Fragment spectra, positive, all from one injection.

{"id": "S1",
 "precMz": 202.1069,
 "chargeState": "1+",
 "peaks": {"86.0965": [100, "C5H12N+"], "116.0706": [59, "C5H10NO2+ loss of C4H6O2"], "70.0654": [51, "C4H8N+"], "132.1019": [35, "C6H14NO2+ loss of C3H2O2"], "202.1071": [27, "C9H16NO4+ precursor"], "114.0551": [23, "C5H8NO2+ loss of C4H8O2"], "184.0963": [22, "C9H14NO3+ loss of H2O"], "156.1384": 21, "156.1019": [19, "C8H14NO2+ loss of CH2O2"], "138.0909": [16, "C8H12NO+ loss of CH2O2 + H2O"], "84.0809": [15, "C5H10N+"], "131.9744": 11, "149.1076": 10, "87.0442": [9, "C4H7O2+"], "177.9563": 9, "161.0961": 8, "139.0753": [7, "C8H11O2+ loss of CH5NO2"], "155.9747": 7, "128.9508": 7, "157.1337": 7, "177.9791": 4, "113.9640": 4, "129.1385": 4, "155.0703": 3, "128.1433": 3, "149.9848": 3, "84.9598": 3, "67.0546": 3}}
Annotation: Ion formula C9H16NO4+; adduct and structure open. Likely class: Carboxylic acids and derivatives. tR 0.7 min.

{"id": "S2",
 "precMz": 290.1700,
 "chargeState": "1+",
 "peaks": {"86.0601": [100, "C4H8NO+"], "86.0964": [78, "C5H12N+"], "131.0814": [78, "C5H11N2O2+"], "132.0655": [71, "C5H10NO3+"], "159.0764": [65, "C6H11N2O3+"], "84.0810": [57, "C5H10N+"], "132.1017": [54, "C6H14NO2+"], "72.0810": [49, "C4H10N+"], "118.0861": [38, "C5H12NO2+"], "74.0603": [32, "C3H8NO+"], "173.0921": [27, "C7H13N2O3+"], "70.0656": [27, "C4H8N+"], "120.0809": [24, "C8H10N+"], "113.0711": [23, "C5H9N2O+"], "130.0861": [21, "C6H12NO2+"], "90.9767": 20, "245.1492": [16, "C11H21N2O4+ loss of CH3NO"], "102.0551": [11, "C4H8NO2+"], "116.0708": [11, "C5H10NO2+"], "110.0712": [10, "C5H8N3+"], "114.0552": [9, "C5H8NO2+"], "254.1751": 9, "248.9001": 9, "192.9100": 8, "220.9065": 8, "128.0705": [8, "C6H10NO2+"], "87.1001": 7, "220.9339": 7}}
Annotation: C12H24N3O5+; most likely C12H23N3O5 as [M+H]+. No structure assigned. tR 0.7 min.
Chance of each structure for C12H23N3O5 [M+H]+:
Gly-Thr-Leu, CC(C)CC(NC(=O)C(NC(=O)CN)C(C)O)C(=O)O: 0.14
Gly-Thr-Ile, CCC(C)C(NC(=O)C(NC(=O)CN)C(C)O)C(=O)O: 0.03
other: 0.83

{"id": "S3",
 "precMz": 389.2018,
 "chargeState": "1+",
 "peaks": {"86.0965": [100, "C5H12N+"], "129.0658": [93, "C5H9N2O2+"], "84.0445": [75, "C4H6NO+"], "240.0974": [72, "C10H14N3O4+"], "102.0549": [36, "C4H8NO2+"], "132.1022": [31, "C6H14NO2+"], "84.0807": [26, "C5H10N+"], "243.1335": [21, "C11H19N2O4+"], "212.1027": [21, "C9H14N3O3+"], "195.0761": [20, "C9H11N2O3+"], "147.0760": [19, "C5H11N2O3+"], "70.0654": [19, "C4H8N+"], "197.1284": [18, "C10H17N2O2+"], "130.0864": [10, "C6H12NO2+"], "72.0811": [10, "C4H10N+"], "223.0702": 8, "258.1099": 7, "354.1659": [7, "C16H24N3O6+ loss of H2O + NH3"], "147.1131": [7, "C6H15N2O2+"], "129.1020": [7, "C6H13N2O+"], "110.0709": [6, "C5H8N3+"], "242.1505": [6, "C11H20N3O3+"], "241.1021": 5, "88.0393": [5, "C3H6NO2+"], "101.0711": [5, "C4H9N2O+"], "83.0606": [4, "C4H7N2+"], "116.0698": [4, "C5H10NO2+"], "147.0887": 4}}
Annotation: C16H29N4O7+; most likely C16H28N4O7 as [M+H]+. No structure assigned. tR 0.8 min.
Chance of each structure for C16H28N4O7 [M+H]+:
Gln-Glu-Ile, CCC(C)C(NC(=O)C(CCC(=O)O)NC(=O)C(N)CCC(N)=O)C(=O)O: 0.06
Glu-Gln-Ile, CCC(C)C(NC(=O)C(CCC(N)=O)NC(=O)C(N)CCC(=O)O)C(=O)O: 0.04
other: 0.90

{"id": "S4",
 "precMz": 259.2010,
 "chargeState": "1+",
 "peaks": {"84.0809": [100, "C5H10N+"], "130.0863": [62, "C6H12NO2+"], "86.0965": [38, "C5H12N+"], "259.2017": [36, "C13H27N2O3+ precursor"], "101.0709": [29, "C4H9N2O+"], "196.1697": [26, "C12H22NO+ loss of CH5NO2"], "132.1021": [21, "C6H14NO2+"], "129.0657": [16, "C5H9N2O2+"], "70.0655": [12, "C4H8N+"], "72.0811": [10, "C4H10N+"], "85.0844": 4, "116.0703": [4, "C5H10NO2+"], "58.0657": [4, "C3H8N+"], "147.1128": [4, "C6H15N2O2+"], "217.9602": 4, "129.1021": 4, "128.0704": 4, "131.0899": 4, "242.1514": 4, "143.1188": 4, "242.1749": 3, "56.0501": 3, "120.0810": 3, "224.1653": 3, "107.0492": 3, "121.0653": 2, "243.1339": 2, "81.0703": 2}}
Annotation: C13H27N2O3+; most likely C13H26N2O3 as [M+H]+. No structure assigned. Likely class: Carboxylic acids and derivatives. tR 0.8 min.

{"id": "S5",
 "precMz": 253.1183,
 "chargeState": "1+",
 "peaks": {"166.0863": [100, "C9H12NO2+ loss of C3H5NO2"], "120.0808": [91, "C8H10N+"], "140.0341": 84, "60.0448": [68, "C2H6NO+"], "195.1128": [62, "C10H15N2O2+ loss of C2H2O2"], "207.1125": [32, "C11H15N2O2+ loss of CH2O2"], "84.0808": [23, "C5H10N+"], "104.1070": 21, "70.0654": [17, "C4H8N+"], "57.0704": [16, "C4H9+"], "69.0703": [14, "C5H9+"], "72.0811": [14, "C4H10N+"], "86.0967": [13, "C5H12N+"], "167.0903": 12, "110.0712": 9, "253.1184": [7, "C12H17N2O4+ precursor"], "130.0862": [6, "C6H12NO2+"], "235.1084": [6, "C12H15N2O3+ loss of H2O"], "87.0552": [5, "C3H7N2O+"], "121.0844": 5, "81.0699": [4, "C6H9+"], "236.1266": 4, "147.1125": 4, "136.0759": [4, "C8H10NO+"], "194.1299": 4, "97.0651": 4, "129.1025": [4, "C6H13N2O+"], "121.0652": 4}}
Annotation: Level 3: C12H16N2O4 | [M+H]+ | Ser-phe or isomer | NC(CO)C(=O)NC(Cc1ccccc1)C(=O)O. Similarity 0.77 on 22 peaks. tR 0.9 min.

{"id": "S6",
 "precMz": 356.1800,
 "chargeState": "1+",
 "peaks": {"356.1811": [100, "C16H26N3O6+ precursor"], "152.0705": [57, "C8H10NO2+"], "310.1752": [54, "C15H24N3O4+ loss of CH2O2"], "70.0655": [36, "C4H8N+"], "110.0712": [36, "C5H8N3+"], "170.0811": [29, "C8H12NO3+"], "86.0965": [27, "C5H12N+"], "84.0808": [20, "C5H10N+"], "150.0549": [17, "C8H8NO2+"], "95.0603": [15, "C5H7N2+"], "116.0707": [14, "C5H10NO2+"], "122.0602": [8, "C7H8NO+"], "84.0445": [7, "C4H6NO+"], "311.1785": 6, "156.0775": [5, "C6H10N3O2+"], "90.9767": 5, "72.0811": [5, "C4H10N+"], "129.1021": [5, "C6H13N2O+"], "244.1295": [5, "C10H18N3O4+"], "183.1496": [4, "C10H19N2O+"], "217.8511": 4, "242.1490": [4, "C11H20N3O3+"], "130.0864": [4, "C6H12NO2+"], "326.8603": 4, "243.1731": 4, "153.0739": 3, "91.9268": 3, "91.0578": 3}}
Annotation: Ion formula C16H26N3O6+; adduct and structure open. tR 0.9 min.

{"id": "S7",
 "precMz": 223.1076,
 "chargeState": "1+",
 "peaks": {"120.0808": [100, "C8H10N+"], "166.0863": [67, "C9H12NO2+ loss of C2H3NO"], "177.1024": [21, "C10H13N2O+ loss of CH2O2"], "165.0546": [18, "C9H9O3+ loss of C2H6N2"], "58.0656": [15, "C3H8N+"], "119.0492": [15, "C8H7O+"], "178.1224": 12, "93.0700": [12, "C7H9+"], "121.0840": 10, "200.9721": 9, "155.9748": 9, "121.0648": [8, "C8H9O+"], "177.9563": 7, "167.0901": 7, "84.0810": [5, "C5H10N+"], "223.1116": 5, "79.0545": [4, "C6H7+"], "60.0813": [4, "C3H10N+"], "91.0543": [4, "C7H7+"], "159.9692": 4, "156.9833": 4, "163.0388": 4, "135.0437": 3, "141.9585": 3, "179.1259": 3, "178.1056": 3, "131.0491": 3, "149.0598": 2}}
Annotation: C11H15N2O3+; most likely C11H14N2O3 as [M+H]+. No structure assigned. tR 0.9 min.
Chance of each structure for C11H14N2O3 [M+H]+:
Glycyl-phenylalanine, NCC(=O)NC(Cc1ccccc1)C(=O)O: 0.11
other: 0.89

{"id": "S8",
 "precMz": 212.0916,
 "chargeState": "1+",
 "peaks": {"212.0916": [100, "C10H14NO4+ precursor"], "112.0393": [76, "C5H6NO2+"], "88.0757": [33, "C4H10NO+"], "84.0809": [24, "C5H10N+"], "70.0654": [15, "C4H8N+"], "82.0653": [15, "C5H8N+"], "86.0964": 14, "95.0856": [13, "C7H11+"], "166.0500": [11, "C8H8NO3+ loss of C2H6O"], "84.9597": 7, "166.0862": [6, "C9H12NO2+ loss of CH2O2"], "195.1375": 6, "167.0695": [5, "C9H11O3+ loss of CH3NO"], "72.0809": [5, "C4H10N+"], "127.0756": [5, "C7H11O2+ loss of C3H3NO2"], "125.1074": 5, "57.0703": [4, "C4H9+"], "109.1014": [4, "C8H13+"], "69.0702": [4, "C5H9+"], "152.0064": 4, "108.0803": [4, "C7H10N+"], "83.0215": 4, "55.0548": [4, "C4H7+"], "110.0715": 3, "194.0808": [3, "C10H12NO3+ loss of H2O"], "57.0338": [3, "C3H5O+"], "194.1174": 3, "107.0490": [3, "C7H7O+"]}}
Annotation: C10H14NO4+; most likely C10H13NO4 as [M+H]+. No structure assigned. tR 0.9 min.

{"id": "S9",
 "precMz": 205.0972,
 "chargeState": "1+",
 "peaks": {"188.0705": [100, "C11H10NO2+ loss of NH3"], "146.0600": [75, "C9H8NO+ loss of C2H5NO"], "189.0739": 15, "144.0808": [12, "C10H10N+ loss of CH3NO2"], "159.0917": [8, "C10H11N2+ loss of CH2O2"], "147.0636": 8, "118.0650": [7, "C8H8N+ loss of C3H5NO2"], "132.0807": [4, "C9H10N+ loss of C2H3NO2"], "170.0600": [4, "C11H8NO+ loss of H2O + NH3"], "145.0841": 1, "160.0757": [1, "C10H10NO+ loss of CH3NO"], "205.0973": [1, "C11H13N2O2+ precursor"], "120.0808": 1, "163.9402": 1}}
Annotation: Neutral formula C11H12N2O2 ([M+H]+); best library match Tryptophan, SMILES NC(Cc1c[nH]c2ccccc12)C(=O)O. The spectrum does not separate it from O=C(O)CNCc1c[nH]c2ccccc12. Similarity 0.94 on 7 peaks. tR 0.9 min.

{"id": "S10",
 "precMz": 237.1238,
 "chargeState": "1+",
 "peaks": {"166.0862": [100, "C9H12NO2+ loss of C3H5NO"], "120.0807": [86, "C8H10N+"], "192.0651": [44, "C10H10NO3+ loss of C2H7N"], "192.1018": [41, "C11H14NO2+ loss of CH3NO"], "213.9224": 28, "132.0806": [18, "C9H10N+"], "167.0895": 12, "84.0809": [11, "C5H10N+"], "201.9227": 8, "183.9118": 8, "90.9769": 8, "237.1244": [7, "C12H17N2O3+ precursor"], "70.0655": [7, "C4H8N+"], "82.0652": [7, "C5H8N+"], "121.0842": 7, "86.0965": [7, "C5H12N+"], "55.9349": 7, "191.1180": [6, "C11H15N2O+ loss of CH2O2"], "72.0811": [5, "C4H10N+"], "203.9384": 4, "177.0542": [4, "C10H9O3+ loss of C2H8N2"], "129.1024": 2, "58.0656": 2, "219.9330": 2, "148.0756": 2, "231.9324": 2, "114.0913": 2, "147.0676": 2}}
Annotation: Ion formula C12H17N2O3+; adduct and structure open. tR 0.9 min.
Chance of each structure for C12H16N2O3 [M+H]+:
Ala-phe, CC(N)C(=O)NC(Cc1ccccc1)C(=O)O: 0.29
2-(ethylcarbamoylamino)-3-phenylpropanoic acid, CCNC(=O)NC(Cc1ccccc1)C(=O)O: 0.08
beta-Ala-Phe, NCCC(=O)NC(Cc1ccccc1)C(=O)O: 0.03
other: 0.60

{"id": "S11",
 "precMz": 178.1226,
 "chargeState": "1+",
 "peaks": {"178.1226": [100, "C11H16NO+ precursor"], "119.0491": [48, "C8H7O+ loss of C3H9N"], "58.0656": [18, "C3H8N+"], "91.0542": [12, "C7H7+ loss of C4H9NO"], "128.9507": 6, "120.0524": 4, "146.9612": 4, "135.9454": 3, "55.9348": 2, "59.0733": 2, "153.9559": 2, "88.9685": 1, "125.9610": 1, "158.9614": 1, "155.9741": 1, "172.9521": 1, "107.9504": 1, "90.9478": 1, "92.0575": 1, "113.9637": 1, "88.0216": 1, "131.9742": 1, "72.9373": 1}}
Annotation: Ion formula C11H16NO+; adduct and structure open. May be an in-source fragment. tR 1.0 min.

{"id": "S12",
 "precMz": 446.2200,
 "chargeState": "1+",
 "peaks": {"230.0772": [100, "C8H12N3O5+"], "72.0810": [53, "C4H10N+"], "88.0393": [23, "C3H6NO2+"], "86.0965": [21, "C5H12N+"], "185.0555": [18, "C7H9N2O4+"], "213.0510": [18, "C8H9N2O5+"], "212.0663": [17, "C8H10N3O4+"], "217.1548": [17, "C10H21N2O3+"], "202.0822": [15, "C7H12N3O4+"], "70.0655": [14, "C4H8N+"], "84.0809": [7, "C5H10N+"], "140.0682": 7, "116.0708": [7, "C5H10NO2+"], "329.1416": 5, "214.0555": 5, "73.0470": 5, "128.0704": [4, "C6H10NO2+"], "231.0807": 4, "110.0708": [4, "C5H8N3+"], "195.0395": 4, "136.0754": 4, "284.1245": 4, "139.8991": 4, "78.0116": 3, "308.2190": 3, "91.0570": 3}}
Annotation: C18H32N5O8+; most likely C18H31N5O8 as [M+H]+. No structure assigned. tR 1.0 min.
Chance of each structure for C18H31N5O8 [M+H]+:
CC(C)C(NC(=O)C(NC(=O)C(CC(N)=O)NC(=O)C(N)CC(=O)O)C(C)C)C(=O)O (in silico): 0.18
other: 0.82

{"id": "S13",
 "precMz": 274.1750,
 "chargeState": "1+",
 "peaks": {"121.0648": [100, "C8H9O+"], "115.0865": [48, "C5H11N2O+"], "86.0965": [41, "C5H12N+"], "143.0815": [38, "C6H11N2O2+"], "132.1019": [28, "C6H14NO2+"], "72.0810": [27, "C4H10N+"], "133.0320": 26, "126.0217": 20, "232.9294": 18, "84.0810": [15, "C5H10N+"], "70.0655": [14, "C4H8N+"], "203.1389": [13, "C9H19N2O3+ loss of C3H5NO"], "122.0682": 11, "129.1024": [9, "C6H13N2O+"], "116.0709": [5, "C5H10NO2+"], "250.9385": 5, "204.9329": 5, "157.1338": [5, "C8H17N2O+"], "84.9600": 5, "149.0599": [5, "C9H9O2+"], "215.0533": 4, "130.0868": 3, "229.1544": 3, "134.0805": 3, "87.0263": 3, "158.9284": 2, "100.0759": 2}}
Annotation: C12H24N3O4+; most likely C12H23N3O4 as [M+H]+. No structure assigned. tR 1.0 min.

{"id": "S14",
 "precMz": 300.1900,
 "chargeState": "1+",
 "peaks": {"300.1910": [100, "C14H26N3O4+ precursor"], "254.1860": [79, "C13H24N3O2+ loss of CH2O2"], "84.0810": [35, "C5H10N+"], "70.0655": [34, "C4H8N+"], "86.0965": [34, "C5H12N+"], "116.0707": [31, "C5H10NO2+"], "110.0713": [30, "C5H8N3+"], "72.0811": [23, "C4H10N+"], "142.0862": [18, "C7H12NO2+"], "255.1902": 9, "89.0597": 9, "130.0867": [8, "C6H12NO2+"], "256.2021": [7, "C13H26N3O2+ loss of CO2"], "133.0859": 6, "84.0445": [6, "C4H6NO+"], "111.0555": [5, "C5H7N2O+"], "95.0602": [5, "C5H7N2+"], "281.7758": 5, "129.1018": [5, "C6H13N2O+"]}}
Annotation: C14H26N3O4+; most likely C14H25N3O4 as [M+H]+. No structure assigned. tR 1.0 min.

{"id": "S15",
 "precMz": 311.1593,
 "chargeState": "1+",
 "peaks": {"311.1593": [100, "C15H23N2O5+ precursor"], "84.0809": [22, "C5H10N+"], "140.0705": [21, "C7H10NO2+"], "130.0863": [13, "C6H12NO2+"], "86.0965": [8, "C5H12N+"], "70.0654": [6, "C4H8N+"], "269.1487": [6, "C13H21N2O4+ loss of C2H2O"], "126.0913": [5, "C7H12NO+"], "110.0713": 4, "295.1287": [4, "C14H19N2O5+ loss of CH4"], "60.0449": [3, "C2H6NO+"], "154.0862": [3, "C8H12NO2+"], "266.1862": 3, "128.1067": [2, "C7H14NO+"], "69.0701": [2, "C5H9+"], "267.1698": [2, "C14H23N2O3+ loss of CO2"], "172.0966": [2, "C8H14NO3+"], "120.0809": [2, "C8H10N+"], "85.0648": [2, "C5H9O+"], "72.0809": [2, "C4H10N+"], "224.1283": [2, "C12H18NO3+ loss of C3H5NO2"], "141.0742": 2, "72.0445": [2, "C3H6NO+"], "110.0963": [1, "C7H12N+"], "223.1445": [1, "C12H19N2O2+ loss of C3H4O3"], "116.0704": [1, "C5H10NO2+"], "213.1234": [1, "C10H17N2O3+ loss of C5H6O2"], "156.0773": 1}}
Annotation: C15H23N2O5+; most likely C15H22N2O5 as [M+H]+. No structure assigned. tR 1.1 min.
Chance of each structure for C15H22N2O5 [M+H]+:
COc1cn(CCCCC(NC(C)=O)C(=O)O)c(C)cc1=O (in silico): 0.07
CCc1c(O)c(=O)ccn1CCCCC(NC(C)=O)C(=O)O (in silico): 0.03
other: 0.90

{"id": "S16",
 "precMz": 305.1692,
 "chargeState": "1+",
 "peaks": {"100.0757": [100, "C5H10NO+"], "146.0812": [67, "C6H12NO3+"], "145.0973": [47, "C6H13N2O2+"], "259.1650": [33, "C12H23N2O4+ loss of CH2O2"], "173.0922": [33, "C7H13N2O3+"], "86.0964": [22, "C5H12N+"], "132.1022": [21, "C6H14NO2+"], "74.0604": [20, "C3H8NO+"], "305.1703": [18, "C13H25N2O6+ precursor"], "116.0707": [15, "C5H10NO2+"], "84.0810": [15, "C5H10N+"], "72.0811": [13, "C4H10N+"], "70.0655": [11, "C4H8N+"], "253.8811": 5, "129.1023": [5, "C6H13N2O+"], "136.0759": [4, "C8H10NO+"], "58.0658": [4, "C3H8N+"], "90.9768": 4, "127.0866": [4, "C6H11N2O+"], "130.0859": [4, "C6H12NO2+"], "101.0791": 4, "233.1490": 4, "101.0714": 4, "86.0601": 4, "147.0846": 4, "215.1402": 4, "85.0286": 4, "264.8748": 4}}
Annotation: C13H25N2O6+; most likely C13H24N2O6 as [M+H]+. No structure assigned. Likely class: Carboxylic acids and derivatives. tR 1.1 min.
Chance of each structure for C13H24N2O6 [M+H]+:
CCC(C)C(NC(=O)C(NC(C)C(=O)O)C(C)O)C(=O)O (in silico): 0.05
CCC(C)C(NC(=O)C(C)NC(C(=O)O)C(C)O)C(=O)O (in silico): 0.05
other: 0.90

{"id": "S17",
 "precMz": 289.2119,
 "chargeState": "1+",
 "peaks": {"84.0809": [100, "C5H10N+"], "289.2119": [73, "C14H29N2O4+ precursor"], "130.0862": [73, "C6H12NO2+"], "229.1908": [52, "C12H25N2O2+ loss of C2H4O2"], "90.9766": 22, "243.0760": 20, "72.0811": [19, "C4H10N+"], "86.0966": [17, "C5H12N+"], "242.0120": 13, "248.9012": 12, "100.1121": [12, "C6H14N+"], "143.1180": [11, "C7H15N2O+"], "162.0551": 10, "70.0656": [10, "C4H8N+"], "230.1949": 9, "74.0602": [9, "C3H8NO+"], "160.1335": [8, "C8H18NO2+"], "189.1239": [7, "C8H17N2O3+"], "131.0897": 7, "237.9089": 7, "272.1040": 6, "85.0843": 4, "116.0707": [4, "C5H10NO2+"], "220.9348": 4, "159.0762": 4, "132.1021": 4, "120.0806": 3, "129.1022": 3}}
Annotation: C14H29N2O4+; most likely C14H28N2O4 as [M+H]+. No structure assigned. Likely class: Carboxylic acids and derivatives. tR 1.1 min.

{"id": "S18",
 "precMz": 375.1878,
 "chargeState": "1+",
 "peaks": {"86.0965": [100, "C5H12N+"], "132.1016": [67, "C6H14NO2+"], "203.1387": [54, "C9H19N2O3+"], "127.0501": [48, "C5H7N2O2+"], "173.0556": [44, "C6H9N2O4+"], "72.0812": [43, "C4H10N+"], "244.0925": [40, "C9H14N3O5+"], "84.0809": [38, "C5H10N+"], "136.0756": [32, "C8H10NO+"], "217.0818": [31, "C8H13N2O5+"], "70.0655": [30, "C4H8N+"], "157.1340": [29, "C8H17N2O+"], "311.1688": 27, "130.0863": [15, "C6H12NO2+"], "159.0767": [14, "C6H11N2O3+"], "101.0708": [12, "C4H9N2O+"], "216.0990": 12, "198.0873": [12, "C8H12N3O3+"], "140.0685": 12, "313.2107": 10, "84.0443": [10, "C4H6NO+"], "357.1762": [10, "C15H25N4O6+ loss of H2O"], "255.0668": 9, "145.0612": [9, "C5H9N2O3+"], "181.0608": [9, "C8H9N2O3+"], "201.1214": 9, "130.0501": [9, "C5H8NO3+"], "102.0549": [9, "C4H8NO2+"]}}
Annotation: C15H27N4O7+; most likely C15H26N4O7 as [M+H]+. No structure assigned. tR 1.1 min.

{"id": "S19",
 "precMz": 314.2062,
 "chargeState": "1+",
 "peaks": {"314.2068": [100, "C15H28N3O4+ precursor"], "110.0714": [51, "C5H8N3+"], "86.0964": [34, "C5H12N+"], "70.0654": [31, "C4H8N+"], "84.0810": [30, "C5H10N+"], "72.0811": [29, "C4H10N+"], "156.0762": [28, "C6H10N3O2+"], "268.2014": [23, "C14H26N3O2+ loss of CH2O2"], "116.0706": [14, "C5H10NO2+"], "130.0863": [9, "C6H12NO2+"], "209.0269": 9, "152.1434": [8, "C10H18N+"], "292.0109": 8, "264.0165": 7, "84.9598": 7, "129.1027": [6, "C6H13N2O+"], "112.0869": [6, "C5H10N3+"], "88.0393": [6, "C3H6NO2+"], "255.1695": [6, "C13H23N2O3+ loss of C2H5NO"], "95.0602": [5, "C5H7N2+"], "267.1916": 5, "297.1903": 5, "84.0446": [4, "C4H6NO+"], "136.0762": [4, "C8H10NO+"], "282.0287": 4, "147.1122": [3, "C6H15N2O2+"], "56.0497": [3, "C3H6N+"], "84.9654": 3}}
Annotation: Ion formula C15H28N3O4+; adduct and structure open. tR 1.2 min.

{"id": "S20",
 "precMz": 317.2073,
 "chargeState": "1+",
 "peaks": {"84.0809": [100, "C5H10N+"], "128.0706": [63, "C6H10NO2+"], "130.0863": [57, "C6H12NO2+"], "203.1026": [35, "C8H15N2O4+"], "317.2072": [30, "C15H29N2O5+ precursor"], "142.0863": [26, "C7H12NO2+"], "98.0965": [18, "C6H12N+"], "82.0654": [12, "C5H8N+"], "86.0966": [11, "C5H12N+"], "70.0654": [10, "C4H8N+"], "100.0757": [7, "C5H10NO+"], "186.0759": [7, "C8H12NO4+"], "147.1131": [6, "C6H15N2O2+"], "212.1754": 5, "116.0705": [4, "C5H10NO2+"], "85.0843": 4, "72.0810": [4, "C4H10N+"], "173.1278": 4, "129.0742": 4, "110.0713": 3, "131.0897": 3, "204.1049": 3, "271.2022": 3, "114.0914": 2, "272.1978": 2, "140.0701": 2, "84.0446": 2, "236.1285": 2}}
Annotation: C15H29N2O5+; most likely C15H28N2O5 as [M+H]+. No structure assigned. tR 1.2 min.

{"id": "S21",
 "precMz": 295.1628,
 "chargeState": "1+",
 "peaks": {"86.0965": [100, "C5H12N+"], "295.1656": [12, "C15H23N2O4+ precursor"], "182.0815": [11, "C9H12NO3+"], "100.0757": [11, "C5H10NO+"], "84.0807": [10, "C5H10N+"], "136.0758": [9, "C8H10NO+"], "72.0811": [9, "C4H10N+"], "87.0999": 7, "165.0546": [5, "C9H9O3+"], "250.1093": [5, "C13H16NO4+ loss of C2H7N"], "70.0653": [5, "C4H8N+"], "244.8857": 3, "120.0806": 3, "272.8810": 2, "132.0806": 2, "254.9102": 2, "147.0918": 2, "178.0870": 2, "277.0698": 2, "90.9769": 2, "130.0867": 2, "270.9026": 1, "69.0702": 1, "102.0543": 1, "56.0498": 1, "124.9964": 1, "113.0195": 1, "56.9788": 1}}
Annotation: C15H23N2O4+; most likely C15H22N2O4 as [M+H]+. No structure assigned. tR 1.2 min.
Chance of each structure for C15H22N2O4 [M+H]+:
H-Leu-Tyr-OH, CC(C)CC(N)C(=O)NC(Cc1ccc(O)cc1)C(=O)O: 0.20
Ile-Tyr, CCC(C)C(N)C(=O)NC(Cc1ccc(O)cc1)C(=O)O: 0.03
other: 0.77

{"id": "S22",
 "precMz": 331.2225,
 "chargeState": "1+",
 "peaks": {"84.0809": [100, "C5H10N+"], "130.0863": [98, "C6H12NO2+"], "331.2224": [68, "C16H31N2O5+ precursor"], "268.1901": [22, "C15H26NO3+ loss of CH5NO2"], "86.0965": [10, "C5H12N+"], "131.0897": 7, "85.0842": 6, "269.1940": 5, "184.1332": [5, "C10H18NO2+"], "72.0810": 3, "313.2115": 3, "199.1802": 3, "70.0655": 3, "267.2064": 3, "84.0446": 2, "116.0706": 2, "202.1440": 2, "147.1127": 2, "166.1226": 2, "60.0449": 1}}
Annotation: C16H31N2O5+; most likely C16H30N2O5 as [M+H]+. No structure assigned. tR 1.3 min.
Chance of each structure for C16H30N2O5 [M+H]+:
NC(CCCCNC(=O)CCCCCCCCC(=O)O)C(=O)O (in silico): 0.12
NCCCCC(NC(=O)CCCCCCCCC(=O)O)C(=O)O (in silico): 0.07
other: 0.81

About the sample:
Sample origin: Mus musculus
MS platform: Q Exactive
Preparation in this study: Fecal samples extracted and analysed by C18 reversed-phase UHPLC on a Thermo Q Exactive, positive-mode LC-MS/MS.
Sample metadata: time: before sleep disruption; material: feces; strain: C57BL/6N; treatment: control (no sleep disruption); medium: regular chow diet; latitude and longitude as deposited: 42.06 N, 87.67 W; method: C18 RP UHPLC, Q Exactive, positive mode
Dataset: ONR MouseStudy
